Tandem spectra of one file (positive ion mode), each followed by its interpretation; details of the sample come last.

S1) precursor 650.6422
strong (>30%): 264.269 [C18H34N+] 632.635 [C42H82NO2+] 650.649 [C42H84NO3+ precursor]
medium (5-30%): 282.281 [C18H36NO+] 614.630
Assignment: Fragments are those of a ceramide. Mass fits Cer 18:1;O2/24:0, C42H83NO3, as [M+H]+. Elutes at 8.3 min.

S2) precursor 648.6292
strong (>30%): 264.269 [C18H34N+] 630.616 [C42H80NO2+]
medium (5-30%): 252.269 [C17H34N+] 282.280 [C18H36NO+] 612.607 [C42H78NO+] 648.627 [C42H82NO3+ precursor]
weak (<5%): 600.607 [C41H78NO+]
Assignment: Fragments are those of a ceramide. Mass fits Cer 18:1;O2/24:1, C42H81NO3, as [M+H]+. Elutes at 8.4 min.

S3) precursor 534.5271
strong (>30%): 264.269 [C18H34N+] 534.524 [C35H68NO2+ precursor]
medium (5-30%): 252.266 516.510 517.411
weak (<5%): 282.282 516.534
Assignment: Head-group and chain ions give ceramide: Cer 18:1;O2/17:0, C35H69NO3, [M+H-H2O]+. Elutes at 8.5 min.

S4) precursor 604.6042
strong (>30%): 236.237 [C16H30N+] 604.600 [C40H78NO2+ precursor]
medium (5-30%): 254.249 [C16H32NO+] 264.268 [C18H34N+] 586.590 [C40H76NO+]
weak (<5%): 224.236 [C15H30N+] 282.281 [C18H36NO+] 574.587
Assignment: The ion is C40H78NO2+. Elutes at 8.5 min.

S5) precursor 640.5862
strong (>30%): 605.550 [C39H73O4+]
medium (5-30%): 339.289 [C21H39O3+] 341.306 [C21H41O3+] 623.545 640.585 [C39H78NO5+ precursor]
Assignment: Ion C39H78NO5+, likely [M+NH4]+ of C39H74O5; structure open. Class: Glycerolipids. Elutes at 8.5 min.

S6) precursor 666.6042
strong (>30%): 631.566 [C41H75O4+] 666.600 [C41H80NO5+ precursor]
medium (5-30%): 339.290 [C21H39O3+] 341.302 367.322 [C23H43O3+]
weak (<5%): 649.575 [C41H77O5+]
Assignment: Fragments are those of a diacylglycerol. Mass fits DG 18:1_20:1, C41H76O5, as [M+NH4]+. Elutes at 8.5 min.

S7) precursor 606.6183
strong (>30%): 588.609 [C40H78NO+] 606.620 [C40H80NO2+ precursor]
medium (5-30%): 266.285 [C18H36N+] 340.357 [C22H46NO+]
weak (<5%): 284.295 [C18H38NO+]
Assignment: The ion is C40H80NO2+. Elutes at 8.5 min.

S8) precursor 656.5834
strong (>30%): 439.379 [C27H51O4+] 467.413 [C29H55O4+] 656.584 [C39H78NO6+ precursor]
medium (5-30%): 281.013 309.048 383.317 [C23H43O4+] 411.348 [C25H47O4+] 495.442 [C31H59O4+] 591.376 621.422
weak (<5%): 638.438 639.430
Assignment: Level 3: TG 36:0 | C39H74O6 | [M+NH4]+. Elutes at 8.6 min.

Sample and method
Sample origin: Homo sapiens
Study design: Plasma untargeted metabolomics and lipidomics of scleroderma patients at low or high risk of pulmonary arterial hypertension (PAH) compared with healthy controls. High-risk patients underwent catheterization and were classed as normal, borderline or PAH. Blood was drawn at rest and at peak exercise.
Sample metadata: clinical group: scleroderma with PAH; treatment: peak exercise; material: plasma; method: reversed-phase LC-MS, positive mode, QTOF
Dataset: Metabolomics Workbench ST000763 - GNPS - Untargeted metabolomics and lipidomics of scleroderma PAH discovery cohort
